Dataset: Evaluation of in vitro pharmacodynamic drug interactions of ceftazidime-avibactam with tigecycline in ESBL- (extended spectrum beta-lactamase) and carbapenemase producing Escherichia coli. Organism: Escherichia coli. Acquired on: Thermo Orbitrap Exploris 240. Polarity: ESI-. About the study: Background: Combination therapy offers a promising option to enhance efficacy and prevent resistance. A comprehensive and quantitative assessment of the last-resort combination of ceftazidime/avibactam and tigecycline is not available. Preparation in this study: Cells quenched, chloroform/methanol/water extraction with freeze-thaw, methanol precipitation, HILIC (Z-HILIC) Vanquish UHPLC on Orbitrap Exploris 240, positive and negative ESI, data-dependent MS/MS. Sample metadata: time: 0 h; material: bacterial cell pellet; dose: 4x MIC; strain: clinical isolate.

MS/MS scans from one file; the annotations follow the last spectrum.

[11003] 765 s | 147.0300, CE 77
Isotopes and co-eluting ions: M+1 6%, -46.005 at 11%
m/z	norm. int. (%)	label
57.0347	44.5	C3H5O- (C2H2O4 lost)
85.0296	32.8	C4H5O2- (CH2O3 lost)
92.9598	6.6
101.0248	23.7	C4H5O3- (CH2O2 lost)
103.0405	26.4	C4H7O3- (CO2 lost)
127.1366	6.0
129.0196	100.0	C5H5O4- (H2O lost)
147.0310	15.6	precursor
[11008] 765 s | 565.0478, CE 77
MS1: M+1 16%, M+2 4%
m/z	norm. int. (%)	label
78.9591	100.0	O3P-
96.9697	21.7	H2O4P-
111.0201	4.7	C4H3N2O2-
158.9256	10.1
211.0017	5.0	C5H8O7P-
241.0119	7.6	C6H10O8P-
272.9573	6.3	C5H7O9P2-
320.9780	4.5	C6H11O11P2-
323.0289	46.8	C9H12N2O9P-
384.9849	8.7	C9H11N2O11P2-
[11010] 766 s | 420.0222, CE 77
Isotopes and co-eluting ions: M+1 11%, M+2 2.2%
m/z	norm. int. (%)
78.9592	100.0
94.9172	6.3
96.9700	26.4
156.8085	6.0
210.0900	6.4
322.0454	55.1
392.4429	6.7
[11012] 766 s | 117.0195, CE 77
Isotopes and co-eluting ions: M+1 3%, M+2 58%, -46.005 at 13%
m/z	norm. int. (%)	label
73.0296	100.0	C3H5O2- (CO2 lost)
84.1115	5.9
99.0089	9.4	C4H3O3- (H2O lost)
99.9258	62.9
117.0198	25.5	precursor
[11030] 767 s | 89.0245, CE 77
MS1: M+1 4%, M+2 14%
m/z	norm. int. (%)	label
41.0034	13.8	C2HO- (CH4O2 lost)
43.0190	35.7	C2H3O- (CH2O2 lost)
70.9553	9.0
77.9946	9.2
89.0246	100.0	precursor
[11036] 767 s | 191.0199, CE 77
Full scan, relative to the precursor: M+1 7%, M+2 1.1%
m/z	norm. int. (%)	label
46.0467	4.1
57.0347	9.6	C3H5O-
67.0191	6.6	C4H3O-
85.0296	37.7	C4H5O2-
87.0088	51.9	C3H3O3-
109.0061	5.1
111.0089	100.0	C5H3O3- (CH4O4 lost)
129.0201	4.7	C5H5O4- (CH2O3 lost)
191.0197	7.5	precursor
[11046] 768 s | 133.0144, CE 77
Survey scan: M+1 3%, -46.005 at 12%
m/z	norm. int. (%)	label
43.0191	10.3	C2H3O- (C2H2O4 lost)
71.0140	56.4	C3H3O2- (CH2O3 lost)
72.9935	7.8	C2HO3- (C2H4O2 lost)
89.0245	10.1	C3H5O3- (CO2 lost)
115.0039	100.0	C4H3O4- (H2O lost)
133.0149	44.4	precursor
[11054] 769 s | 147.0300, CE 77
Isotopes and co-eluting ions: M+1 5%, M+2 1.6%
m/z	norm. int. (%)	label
41.0357	5.8
57.0346	39.8	C3H5O- (C2H2O4 lost)
61.9885	5.1
85.0297	42.7	C4H5O2- (CH2O3 lost)
101.0248	29.0	C4H5O3- (CH2O2 lost)
103.0401	33.6	C4H7O3- (CO2 lost)
129.0196	100.0	C5H5O4- (H2O lost)
147.0306	20.6	precursor
[11077] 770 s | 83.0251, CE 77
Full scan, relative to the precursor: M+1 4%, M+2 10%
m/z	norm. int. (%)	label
40.0068	7.2
41.0146	37.9
41.9986	5.8	CNO- (C2H3N lost)
68.0020	7.4	C2N2O-•
83.0252	100.0	precursor
[11082] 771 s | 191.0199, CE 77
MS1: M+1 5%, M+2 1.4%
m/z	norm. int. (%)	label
57.0348	9.2	C3H5O-
61.9062	4.5
79.9539	4.3
85.0295	39.0	C4H5O2-
87.0088	52.2	C3H3O3-
111.0090	100.0	C5H3O3- (CH4O4 lost)
129.0203	5.1	C5H5O4- (CH2O3 lost)
191.0200	10.2	precursor
[11091] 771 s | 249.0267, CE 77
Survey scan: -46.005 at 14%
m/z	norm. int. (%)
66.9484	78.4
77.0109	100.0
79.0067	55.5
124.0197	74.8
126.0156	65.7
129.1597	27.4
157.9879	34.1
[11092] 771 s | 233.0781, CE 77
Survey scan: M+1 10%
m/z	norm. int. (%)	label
73.0409	100.0	C2H5N2O-
102.0563	57.5	C4H8NO2-
104.0361	53.9	C3H6NO3-
145.0621	66.2	C5H9N2O3- (C3H4O3 lost)
159.0780	92.6	C6H11N2O3- (C2H2O3 lost)
233.0758	51.7	precursor

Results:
11003 (147.0300): 2-Hydroxyglutaric acid, C5H8O5, [M-H]-, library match (level 2). SMILES O=C(O)CCC(O)C(=O)O Alternative with the same formula: 3-Hydroxyglutaric acid (O=C(O)CC(O)CC(=O)O). Belongs to Hydroxy acids and derivatives.
11008 (565.0478): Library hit: Uridine diphosphate glucose; C15H24N2O17P2; [M-H]-; O=c1ccn(C2OC(COP(=O)(O)OP(=O)(O)OC3OC(CO)C(O)C(O)C3O)C(O)C2O)c(=O)[nH]1. No standard was run, so an isomer is possible.
11010 (420.0222): Unassigned.
11012 (117.0195): Ion formula C4H5O4-; adduct and structure open.
11030 (89.0245): Ion formula C3H5O3-; adduct and structure open.
11036 (191.0199): Citric acid, C6H8O7, [M-H]-, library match (level 2). SMILES O=C(O)CC(O)(CC(=O)O)C(=O)O. Belongs to Organic acids and derivatives / Carboxylic acids and derivatives.
11046 (133.0144): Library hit: Malic acid; C4H6O5; [M-H]-; O=C(O)CC(O)C(=O)O. Class: Hydroxy acids and derivatives.
11054 (147.0300): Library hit: 2-Hydroxyglutaric acid; C5H8O5; [M-H]-; C(CC(O)C(=O)O)C(=O)O. The spectrum does not separate it from 3-Hydroxyglutaric acid (O=C(O)CC(O)CC(=O)O). Class: Organic acids and derivatives > Hydroxy acids and derivatives.
11077 (83.0251): Ion C3H3N2O-, likely [M-H]- of C3H4N2O; structure open.
Structure candidates for C3H4N2O [M-H]-, most likely first: 0.43 N-cyanoacetamide, CC(=O)NC#N; 0.57 other
11082 (191.0199): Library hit: Citric acid; C6H8O7; [M-H]-; O=C(O)CC(O)(CC(=O)O)C(=O)O. Compound class: Organic acids and derivatives > Carboxylic acids and derivatives.
11091 (249.0267): No annotation.
11092 (233.0781): Ion C8H13N2O6-, likely [M-H]- of C8H14N2O6; structure open.
Structure candidates for C8H14N2O6 [M-H]-, most likely first: 0.07 Thr-Asp, CC(O)C(N)C(=O)NC(CC(=O)O)C(=O)O; 0.03 NC(=O)CCC(NC(=O)C(O)CO)C(=O)O (in silico); 0.90 other
